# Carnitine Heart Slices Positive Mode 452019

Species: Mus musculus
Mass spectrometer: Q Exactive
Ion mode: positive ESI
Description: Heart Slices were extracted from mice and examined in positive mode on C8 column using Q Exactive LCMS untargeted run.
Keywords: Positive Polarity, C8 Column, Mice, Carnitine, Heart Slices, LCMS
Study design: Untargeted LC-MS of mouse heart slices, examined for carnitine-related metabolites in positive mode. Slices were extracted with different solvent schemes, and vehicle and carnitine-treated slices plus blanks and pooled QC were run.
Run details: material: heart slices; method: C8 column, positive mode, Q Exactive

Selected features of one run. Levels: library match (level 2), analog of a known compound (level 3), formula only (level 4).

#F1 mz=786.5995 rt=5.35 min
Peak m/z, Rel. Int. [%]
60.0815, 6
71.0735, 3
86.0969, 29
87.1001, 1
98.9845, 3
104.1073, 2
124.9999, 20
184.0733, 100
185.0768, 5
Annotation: Level 3: PC 36:2 | C44H84NO8P | [M+H]+. Sum composition; the individual chains are not resolved.
Peak assignments: 184.0733: C5H15NO4P+; 124.9999: C2H6O4P+; 86.0969: C5H12N+; 60.0815: C3H10N+

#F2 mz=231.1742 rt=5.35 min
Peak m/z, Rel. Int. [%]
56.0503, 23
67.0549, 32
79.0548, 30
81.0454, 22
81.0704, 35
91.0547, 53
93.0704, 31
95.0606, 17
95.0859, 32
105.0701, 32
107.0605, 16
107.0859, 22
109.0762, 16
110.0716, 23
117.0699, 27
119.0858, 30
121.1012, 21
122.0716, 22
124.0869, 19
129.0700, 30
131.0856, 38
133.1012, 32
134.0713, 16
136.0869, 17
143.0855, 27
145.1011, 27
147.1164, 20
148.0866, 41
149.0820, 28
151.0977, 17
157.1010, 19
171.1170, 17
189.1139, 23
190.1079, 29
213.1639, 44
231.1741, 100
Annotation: The ion is C16H23O+. Estimated probability 0.99.
Peak assignments: 231.1741: C16H23O+ (precursor); 213.1639: C16H21+ loss of H2O; 171.1170: C13H15+ loss of C3H8O; 157.1010: C12H13+ loss of C4H10O; 147.1164: C11H15+ loss of C5H8O; 145.1011: C11H13+ loss of C5H10O; 143.0855: C11H11+ loss of C5H12O; 133.1012: C10H13+ loss of C6H10O; 131.0856: C10H11+; 129.0700: C10H9+; 121.1012: C9H13+; 119.0858: C9H11+; 117.0699: C9H9+; 107.0859: C8H11+; 105.0701: C8H9+; 95.0859: C7H11+; 93.0704: C7H9+; 91.0547: C7H7+; 81.0704: C6H9+; 79.0548: C6H7+; 67.0549: C5H7+

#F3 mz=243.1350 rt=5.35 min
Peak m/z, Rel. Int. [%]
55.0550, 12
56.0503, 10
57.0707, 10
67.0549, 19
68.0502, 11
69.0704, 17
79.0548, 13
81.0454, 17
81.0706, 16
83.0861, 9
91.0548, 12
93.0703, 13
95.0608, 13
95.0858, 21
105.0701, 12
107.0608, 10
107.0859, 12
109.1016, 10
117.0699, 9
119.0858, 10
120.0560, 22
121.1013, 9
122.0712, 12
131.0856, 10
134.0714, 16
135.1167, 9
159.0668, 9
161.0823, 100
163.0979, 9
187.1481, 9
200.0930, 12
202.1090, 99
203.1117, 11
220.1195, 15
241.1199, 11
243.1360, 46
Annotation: The ion is C12H15N6+. This ion alone may not settle the call. Estimated probability 0.97.
Peak assignments: 243.1360: C12H15N6+ (precursor); 202.1090: C10H12N5+ loss of C2H3N; 200.0930: C10H10N5+ loss of C2H5N; 163.0979: C8H11N4+ loss of C4H4N2; 161.0823: C8H9N4+ loss of C4H6N2; 159.0668: C8H7N4+ loss of C4H8N2; 134.0714: C7H8N3+; 122.0712: C6H8N3+; 120.0560: C6H6N3+; 109.1016: C8H13+; 107.0859: C8H11+; 107.0608: C6H7N2+; 105.0701: C8H9+; 95.0858: C7H11+; 95.0608: C5H7N2+; 93.0703: C7H9+; 91.0548: C7H7+; 83.0861: C6H11+; 81.0706: C6H9+; 81.0454: C4H5N2+; 79.0548: C6H7+; 69.0704: C5H9+; 68.0502: C4H6N+; 67.0549: C5H7+; 57.0707: C4H9+; 56.0503: C3H6N+; 55.0550: C4H7+

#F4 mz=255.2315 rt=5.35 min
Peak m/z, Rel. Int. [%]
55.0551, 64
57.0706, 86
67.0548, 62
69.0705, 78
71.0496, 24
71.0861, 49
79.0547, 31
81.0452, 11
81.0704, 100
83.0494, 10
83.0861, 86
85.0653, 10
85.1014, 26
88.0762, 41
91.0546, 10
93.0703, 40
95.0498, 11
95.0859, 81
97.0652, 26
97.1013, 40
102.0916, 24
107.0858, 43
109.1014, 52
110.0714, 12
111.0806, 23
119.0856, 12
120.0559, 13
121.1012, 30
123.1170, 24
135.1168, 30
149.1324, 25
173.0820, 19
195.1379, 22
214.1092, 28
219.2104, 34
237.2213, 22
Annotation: The ion is C16H31O2+. Class: Fatty Acyls. Estimated probability 1.00.
Peak assignments: 237.2213: C16H29O+ loss of H2O; 219.2104: C16H27+ loss of 2 H2O; 135.1168: C10H15+; 123.1170: C9H15+; 121.1012: C9H13+; 119.0856: C9H11+; 111.0806: C7H11O+; 109.1014: C8H13+; 107.0858: C8H11+; 97.1013: C7H13+; 97.0652: C6H9O+; 95.0859: C7H11+; 95.0498: C6H7O+; 93.0703: C7H9+; 91.0546: C7H7+; 85.1014: C6H13+; 85.0653: C5H9O+; 83.0861: C6H11+; 83.0494: C5H7O+; 81.0704: C6H9+; 79.0547: C6H7+; 71.0861: C5H11+; 71.0496: C4H7O+; 69.0705: C5H9+; 67.0548: C5H7+; 57.0706: C4H9+; 55.0551: C4H7+

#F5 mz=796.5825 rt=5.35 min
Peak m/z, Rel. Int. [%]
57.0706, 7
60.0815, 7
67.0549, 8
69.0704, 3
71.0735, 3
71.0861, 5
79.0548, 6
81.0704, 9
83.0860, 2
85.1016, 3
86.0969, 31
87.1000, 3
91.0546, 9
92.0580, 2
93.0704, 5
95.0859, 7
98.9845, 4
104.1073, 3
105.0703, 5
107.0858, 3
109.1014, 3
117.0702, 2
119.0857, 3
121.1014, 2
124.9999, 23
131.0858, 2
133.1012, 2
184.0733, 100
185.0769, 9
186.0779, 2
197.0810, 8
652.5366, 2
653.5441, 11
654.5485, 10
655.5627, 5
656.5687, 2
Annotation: The ion is C45H83NO8P+. Class: Glycerophospholipids. Estimated probability 0.94.
Peak assignments: 197.0810: C10H13O4+; 184.0733: C5H15NO4P+; 124.9999: C2H6O4P+; 105.0703: C8H9+; 95.0859: C7H11+; 93.0704: C7H9+; 91.0546: C7H7+; 86.0969: C5H12N+; 81.0704: C6H9+; 79.0548: C6H7+; 71.0861: C5H11+; 67.0549: C5H7+; 60.0815: C3H10N+; 57.0706: C4H9+

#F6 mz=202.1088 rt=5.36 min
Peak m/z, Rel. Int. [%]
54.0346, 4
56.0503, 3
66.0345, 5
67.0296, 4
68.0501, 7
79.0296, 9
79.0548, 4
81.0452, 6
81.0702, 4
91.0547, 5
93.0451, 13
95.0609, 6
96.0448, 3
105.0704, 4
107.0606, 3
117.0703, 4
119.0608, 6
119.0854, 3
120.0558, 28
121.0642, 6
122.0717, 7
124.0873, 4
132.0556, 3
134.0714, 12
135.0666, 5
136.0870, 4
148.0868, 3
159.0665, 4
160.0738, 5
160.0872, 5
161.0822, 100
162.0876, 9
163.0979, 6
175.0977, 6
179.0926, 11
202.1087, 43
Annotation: The ion is C10H12N5+. Estimated probability 0.99.
Peak assignments: 202.1087: C10H12N5+ (precursor); 175.0977: C9H11N4+ loss of HCN; 163.0979: C8H11N4+ loss of C2HN; 161.0822: C8H9N4+ loss of C2H3N; 160.0872: C9H10N3+ loss of CH2N2; 159.0665: C8H7N4+ loss of C2H5N; 136.0870: C7H10N3+ loss of C3H2N2; 135.0666: C6H7N4+ loss of C4H5N; 134.0714: C7H8N3+ loss of C3H4N2; 122.0717: C6H8N3+ loss of C4H4N2; 120.0558: C6H6N3+ loss of C4H6N2; 119.0608: C7H7N2+ loss of C3H5N3; 95.0609: C5H7N2+; 93.0451: C5H5N2+; 91.0547: C7H7+; 81.0452: C4H5N2+; 79.0296: C4H3N2+; 68.0501: C4H6N+; 67.0296: C3H3N2+; 66.0345: C4H4N+; 54.0346: C3H4N+

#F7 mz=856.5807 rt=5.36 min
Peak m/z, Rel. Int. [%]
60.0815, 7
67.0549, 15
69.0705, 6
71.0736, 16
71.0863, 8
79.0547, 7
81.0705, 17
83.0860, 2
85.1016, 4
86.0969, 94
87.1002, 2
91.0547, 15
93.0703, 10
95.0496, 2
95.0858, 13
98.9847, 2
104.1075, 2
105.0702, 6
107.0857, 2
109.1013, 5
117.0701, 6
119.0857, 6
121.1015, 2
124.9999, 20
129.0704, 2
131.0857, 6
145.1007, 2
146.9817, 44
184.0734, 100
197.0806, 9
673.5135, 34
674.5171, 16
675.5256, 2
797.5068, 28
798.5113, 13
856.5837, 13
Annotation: The ion is C48H84NNaO8P+. Class: Glycerophospholipids. Estimated probability 0.92.
Peak assignments: 856.5837: C48H84NNaO8P+ (precursor); 197.0806: C10H13O4+; 146.9817: C2H5NaO4P+; 131.0857: C10H11+; 119.0857: C9H11+; 117.0701: C9H9+; 109.1013: C8H13+; 105.0702: C8H9+; 95.0858: C7H11+; 93.0703: C7H9+; 91.0547: C7H7+; 86.0969: C5H12N+; 81.0705: C6H9+; 79.0547: C6H7+; 71.0863: C5H11+; 69.0705: C5H9+; 67.0549: C5H7+; 60.0815: C3H10N+

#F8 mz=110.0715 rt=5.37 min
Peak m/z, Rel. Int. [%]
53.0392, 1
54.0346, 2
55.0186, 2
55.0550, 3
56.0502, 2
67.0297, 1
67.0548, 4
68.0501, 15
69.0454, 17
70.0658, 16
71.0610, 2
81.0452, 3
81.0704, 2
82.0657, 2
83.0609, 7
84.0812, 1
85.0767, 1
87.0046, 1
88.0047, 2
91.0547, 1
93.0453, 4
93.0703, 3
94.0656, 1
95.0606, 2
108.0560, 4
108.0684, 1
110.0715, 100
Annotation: The ion is C5H8N3+. Estimated probability 1.00.
Peak assignments: 110.0715: C5H8N3+ (precursor); 93.0453: C5H5N2+ loss of NH3; 83.0609: C4H7N2+ loss of HCN; 81.0452: C4H5N2+ loss of CH3N; 71.0610: C3H7N2+ loss of C2HN; 70.0658: C4H8N+ loss of CN2; 69.0454: C3H5N2+ loss of C2H3N; 68.0501: C4H6N+ loss of CH2N2; 67.0297: C3H3N2+ loss of C2H5N; 56.0502: C3H6N+ loss of C2H2N2; 55.0550: C4H7+ loss of CHN3; 54.0346: C3H4N+ loss of C2H4N2

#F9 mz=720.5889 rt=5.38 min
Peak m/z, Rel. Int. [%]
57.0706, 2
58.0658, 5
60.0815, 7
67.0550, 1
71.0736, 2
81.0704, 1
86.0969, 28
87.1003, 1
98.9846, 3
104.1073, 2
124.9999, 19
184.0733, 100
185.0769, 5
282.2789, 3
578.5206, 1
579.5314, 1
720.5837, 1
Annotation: Level 3: PC O-32:0 | C40H82NO7P | [M+H]+.
Peak assignments: 720.5837: C40H83NO7P+ (precursor); 184.0733: C5H15NO4P+; 124.9999: C2H6O4P+; 86.0969: C5H12N+; 60.0815: C3H10N+; 58.0658: C3H8N+

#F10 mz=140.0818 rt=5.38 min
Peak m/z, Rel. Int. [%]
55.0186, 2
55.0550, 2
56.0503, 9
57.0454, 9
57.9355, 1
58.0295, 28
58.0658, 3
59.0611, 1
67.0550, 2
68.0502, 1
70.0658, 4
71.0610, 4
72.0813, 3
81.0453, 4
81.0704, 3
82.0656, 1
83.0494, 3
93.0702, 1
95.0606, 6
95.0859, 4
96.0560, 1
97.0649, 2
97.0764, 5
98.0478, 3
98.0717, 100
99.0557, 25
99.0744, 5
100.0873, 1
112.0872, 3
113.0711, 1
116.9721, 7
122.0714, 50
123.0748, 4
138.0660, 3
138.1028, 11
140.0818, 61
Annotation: C6H10N3O+; most likely C6H9N3O as [M+H]+. No structure assigned. Estimated probability 0.85.
Peak assignments: 140.0818: C6H10N3O+ (precursor); 122.0714: C6H8N3+ loss of H2O; 99.0557: C4H7N2O+ loss of C2H3N; 98.0717: C4H8N3+ loss of C2H2O; 97.0764: C5H9N2+ loss of HNCO; 95.0606: C5H7N2+ loss of CH3NO; 58.0295: C2H4NO+ loss of C4H6N2; 57.0454: C2H5N2+ loss of C4H5NO; 56.0503: C3H6N+ loss of C3H4N2O

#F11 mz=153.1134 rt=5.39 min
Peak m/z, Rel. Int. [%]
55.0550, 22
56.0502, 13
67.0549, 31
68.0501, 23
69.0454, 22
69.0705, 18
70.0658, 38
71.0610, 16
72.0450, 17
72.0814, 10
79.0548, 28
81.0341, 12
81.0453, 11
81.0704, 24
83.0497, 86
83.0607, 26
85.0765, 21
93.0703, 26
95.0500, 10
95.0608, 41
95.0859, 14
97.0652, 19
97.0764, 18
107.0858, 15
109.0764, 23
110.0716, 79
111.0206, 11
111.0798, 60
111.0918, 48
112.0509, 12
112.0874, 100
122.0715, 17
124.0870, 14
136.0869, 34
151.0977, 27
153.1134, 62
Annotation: The ion is C7H13N4+. Estimated probability 0.94.
Peak assignments: 153.1134: C7H13N4+ (precursor); 136.0869: C7H10N3+ loss of NH3; 124.0870: C6H10N3+ loss of CH3N; 122.0715: C6H8N3+ loss of CH5N; 112.0874: C5H10N3+ loss of C2H3N; 111.0918: C6H11N2+ loss of CH2N2; 110.0716: C5H8N3+ loss of C2H5N; 109.0764: C6H9N2+ loss of CH4N2; 97.0764: C5H9N2+ loss of C2H4N2; 95.0608: C5H7N2+ loss of C2H6N2; 85.0765: C4H9N2+ loss of C3H4N2; 83.0607: C4H7N2+ loss of C3H6N2; 81.0453: C4H5N2+ loss of C3H8N2; 72.0814: C4H10N+ loss of C3H3N3; 71.0610: C3H7N2+ loss of C4H6N2; 70.0658: C4H8N+ loss of C3H5N3; 69.0705: C5H9+ loss of C2H4N4; 69.0454: C3H5N2+ loss of C4H8N2; 68.0501: C4H6N+ loss of C3H7N3; 67.0549: C5H7+ loss of C2H6N4; 56.0502: C3H6N+ loss of C4H7N3; 55.0550: C4H7+ loss of C3H6N4

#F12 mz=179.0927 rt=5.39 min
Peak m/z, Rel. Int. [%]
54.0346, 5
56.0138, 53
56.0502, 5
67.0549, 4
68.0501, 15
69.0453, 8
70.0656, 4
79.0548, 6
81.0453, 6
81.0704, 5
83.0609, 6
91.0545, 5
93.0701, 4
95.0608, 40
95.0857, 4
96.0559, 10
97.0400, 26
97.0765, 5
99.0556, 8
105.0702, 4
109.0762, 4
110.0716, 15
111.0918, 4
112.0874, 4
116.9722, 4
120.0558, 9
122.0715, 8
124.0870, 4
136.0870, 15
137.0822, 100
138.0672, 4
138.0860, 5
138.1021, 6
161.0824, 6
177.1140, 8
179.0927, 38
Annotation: The ion is C8H11N4O+. Estimated probability 0.92.
Peak assignments: 179.0927: C8H11N4O+ (precursor); 161.0824: C8H9N4+ loss of H2O; 138.0672: C6H8N3O+ loss of C2H3N; 137.0822: C6H9N4+ loss of C2H2O; 136.0870: C7H10N3+ loss of HNCO; 122.0715: C6H8N3+ loss of C2H3NO; 120.0558: C6H6N3+ loss of C2H5NO; 112.0874: C5H10N3+ loss of C3HNO; 110.0716: C5H8N3+ loss of C3H3NO; 109.0762: C6H9N2+ loss of C2H2N2O; 99.0556: C4H7N2O+ loss of C4H4N2; 97.0765: C5H9N2+ loss of C3H2N2O; 97.0400: C4H5N2O+ loss of C4H6N2; 96.0559: C4H6N3+ loss of C4H5NO; 95.0608: C5H7N2+ loss of C3H4N2O; 83.0609: C4H7N2+ loss of C4H4N2O; 81.0704: C6H9+ loss of C2H2N4O; 81.0453: C4H5N2+ loss of C4H6N2O; 79.0548: C6H7+; 69.0453: C3H5N2+; 68.0501: C4H6N+; 56.0502: C3H6N+; 56.0138: C2H2NO+; 54.0346: C3H4N+

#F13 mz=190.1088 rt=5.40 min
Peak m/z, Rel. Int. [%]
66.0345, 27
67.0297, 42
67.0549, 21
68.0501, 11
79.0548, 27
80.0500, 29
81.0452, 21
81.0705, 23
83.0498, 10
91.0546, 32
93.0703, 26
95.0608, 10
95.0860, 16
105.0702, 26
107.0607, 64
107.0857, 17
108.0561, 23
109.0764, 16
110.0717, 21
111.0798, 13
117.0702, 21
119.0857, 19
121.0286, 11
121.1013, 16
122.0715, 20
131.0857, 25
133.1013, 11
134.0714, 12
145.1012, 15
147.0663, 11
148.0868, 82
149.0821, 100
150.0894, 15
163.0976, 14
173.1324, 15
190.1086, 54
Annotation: The ion is C9H12N5+. Estimated probability 0.91.
Peak assignments: 190.1086: C9H12N5+ (precursor); 163.0976: C8H11N4+ loss of HCN; 149.0821: C7H9N4+ loss of C2H3N; 148.0868: C8H10N3+ loss of CH2N2; 147.0663: C7H7N4+ loss of C2H5N; 134.0714: C7H8N3+ loss of C2H4N2; 122.0715: C6H8N3+ loss of C3H4N2; 110.0717: C5H8N3+ loss of C4H4N2; 109.0764: C6H9N2+ loss of C3H3N3; 108.0561: C5H6N3+ loss of C4H6N2; 107.0607: C6H7N2+ loss of C3H5N3; 95.0608: C5H7N2+ loss of C4H5N3; 81.0705: C6H9+; 81.0452: C4H5N2+; 80.0500: C5H6N+; 79.0548: C6H7+; 68.0501: C4H6N+; 67.0549: C5H7+; 67.0297: C3H3N2+; 66.0345: C4H4N+

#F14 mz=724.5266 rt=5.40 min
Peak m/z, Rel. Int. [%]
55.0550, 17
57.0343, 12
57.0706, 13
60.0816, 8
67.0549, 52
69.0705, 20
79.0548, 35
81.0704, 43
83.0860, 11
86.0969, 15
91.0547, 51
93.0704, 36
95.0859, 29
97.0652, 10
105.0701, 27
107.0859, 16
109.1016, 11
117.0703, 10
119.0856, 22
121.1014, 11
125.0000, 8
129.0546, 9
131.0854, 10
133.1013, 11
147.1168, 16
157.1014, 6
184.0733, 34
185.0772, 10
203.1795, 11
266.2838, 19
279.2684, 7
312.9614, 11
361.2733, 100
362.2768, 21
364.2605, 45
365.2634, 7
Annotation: The ion is C41H75NO7P+. Class: Glycerophospholipids. Estimated probability 0.99.
Peak assignments: 364.2605: C18H39NO4P+; 361.2733: C23H37O3+; 279.2684: C19H35O+; 266.2838: C18H36N+; 203.1795: C15H23+; 184.0733: C5H15NO4P+; 157.1014: C12H13+; 147.1168: C11H15+; 133.1013: C10H13+; 131.0854: C10H11+; 129.0546: C6H9O3+; 125.0000: C2H6O4P+; 121.1014: C9H13+; 119.0856: C9H11+; 117.0703: C9H9+; 109.1016: C8H13+; 107.0859: C8H11+; 105.0701: C8H9+; 97.0652: C6H9O+; 95.0859: C7H11+; 93.0704: C7H9+; 91.0547: C7H7+; 86.0969: C5H12N+; 83.0860: C6H11+; 81.0704: C6H9+; 79.0548: C6H7+; 69.0705: C5H9+; 67.0549: C5H7+; 60.0816: C3H10N+; 57.0706: C4H9+; 57.0343: C3H5O+; 55.0550: C4H7+

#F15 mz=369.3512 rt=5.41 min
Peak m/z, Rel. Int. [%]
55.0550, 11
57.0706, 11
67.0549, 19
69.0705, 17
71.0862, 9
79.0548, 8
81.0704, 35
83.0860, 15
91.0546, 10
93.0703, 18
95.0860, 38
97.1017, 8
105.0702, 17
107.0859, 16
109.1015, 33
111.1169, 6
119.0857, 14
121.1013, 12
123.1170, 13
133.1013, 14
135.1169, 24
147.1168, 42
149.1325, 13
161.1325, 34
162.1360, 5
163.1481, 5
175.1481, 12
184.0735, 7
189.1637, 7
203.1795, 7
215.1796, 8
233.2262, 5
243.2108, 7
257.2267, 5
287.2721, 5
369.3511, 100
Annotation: The ion is C27H45+. Class: Steroids and steroid derivatives. Estimated probability 1.00.
Peak assignments: 369.3511: C27H45+ (precursor); 257.2267: C19H29+; 243.2108: C18H27+; 233.2262: C17H29+; 215.1796: C16H23+; 203.1795: C15H23+; 189.1637: C14H21+; 175.1481: C13H19+; 163.1481: C12H19+; 161.1325: C12H17+; 149.1325: C11H17+; 147.1168: C11H15+; 135.1169: C10H15+; 133.1013: C10H13+; 123.1170: C9H15+; 121.1013: C9H13+; 119.0857: C9H11+; 111.1169: C8H15+; 109.1015: C8H13+; 107.0859: C8H11+; 105.0702: C8H9+; 97.1017: C7H13+; 95.0860: C7H11+; 93.0703: C7H9+; 91.0546: C7H7+; 83.0860: C6H11+; 81.0704: C6H9+; 79.0548: C6H7+; 71.0862: C5H11+; 69.0705: C5H9+; 67.0549: C5H7+; 57.0706: C4H9+; 55.0550: C4H7+

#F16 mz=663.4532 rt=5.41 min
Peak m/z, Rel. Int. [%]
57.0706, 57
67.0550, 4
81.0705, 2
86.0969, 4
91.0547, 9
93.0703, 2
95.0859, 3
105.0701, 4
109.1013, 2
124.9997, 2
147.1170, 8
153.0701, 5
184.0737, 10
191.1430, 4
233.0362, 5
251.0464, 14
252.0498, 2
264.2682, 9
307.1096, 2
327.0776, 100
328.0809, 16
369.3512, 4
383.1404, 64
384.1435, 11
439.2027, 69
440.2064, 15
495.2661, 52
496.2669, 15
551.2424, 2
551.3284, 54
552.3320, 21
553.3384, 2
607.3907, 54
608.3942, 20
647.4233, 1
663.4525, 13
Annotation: Formula C42H63O4P, ion [M+H]+. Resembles Tris(2,4-di-tert-butylphenyl)phosphate (CC(C)(C)c1ccc(OP(=O)(Oc2ccc(C(C)(C)C)cc2C(C)(C)C)Oc2ccc(C(C)(C)C)cc2C(C)(C)C)c(C(C)(C)C)c1) but not peak for peak; possibly an isomer. Belongs to Organic phosphoric acids and derivatives.
Peak assignments: 663.4525: C42H64O4P+ (precursor); 607.3907: C38H56O4P+ loss of C4H8; 551.3284: C34H48O4P+; 495.2661: C30H40O4P+; 439.2027: C26H32O4P+; 383.1404: C22H24O4P+; 327.0776: C18H16O4P+

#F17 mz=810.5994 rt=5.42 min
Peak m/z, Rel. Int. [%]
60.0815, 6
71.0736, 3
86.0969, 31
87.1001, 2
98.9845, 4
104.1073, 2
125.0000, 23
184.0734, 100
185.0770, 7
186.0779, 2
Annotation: Lipid: PC 38:4 (C46H84NO8P, [M+H]+). Sum composition; the individual chains are not resolved.
Peak assignments: 184.0734: C5H15NO4P+; 125.0000: C2H6O4P+; 86.0969: C5H12N+; 60.0815: C3H10N+

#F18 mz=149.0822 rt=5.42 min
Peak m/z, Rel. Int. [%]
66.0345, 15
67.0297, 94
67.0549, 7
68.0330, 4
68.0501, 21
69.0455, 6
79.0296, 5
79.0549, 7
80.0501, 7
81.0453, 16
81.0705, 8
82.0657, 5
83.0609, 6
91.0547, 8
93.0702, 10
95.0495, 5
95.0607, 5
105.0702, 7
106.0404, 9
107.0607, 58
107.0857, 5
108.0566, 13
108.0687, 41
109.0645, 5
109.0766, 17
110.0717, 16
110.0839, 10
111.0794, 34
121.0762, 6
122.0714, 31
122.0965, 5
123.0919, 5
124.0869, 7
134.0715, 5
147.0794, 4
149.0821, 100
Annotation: The ion is C7H9N4+. Estimated probability 0.99.
Peak assignments: 122.0714: C6H8N3+ loss of HCN; 110.0717: C5H8N3+ loss of C2HN; 109.0766: C6H9N2+ loss of CN2; 108.0687: C6H8N2+•; 108.0566: C5H6N3+ loss of C2H3N; 107.0607: C6H7N2+ loss of CH2N2; 106.0404: C5H4N3+ loss of C2H5N; 95.0607: C5H7N2+ loss of C2H2N2; 83.0609: C4H7N2+ loss of C3H2N2; 82.0657: C5H8N+ loss of C2HN3; 81.0453: C4H5N2+ loss of C3H4N2; 80.0501: C5H6N+ loss of C2H3N3; 79.0296: C4H3N2+ loss of C3H6N2; 69.0455: C3H5N2+ loss of C4H4N2; 68.0501: C4H6N+ loss of C3H3N3; 67.0549: C5H7+ loss of C2H2N4; 67.0297: C3H3N2+ loss of C4H6N2; 66.0345: C4H4N+ loss of C3H5N3
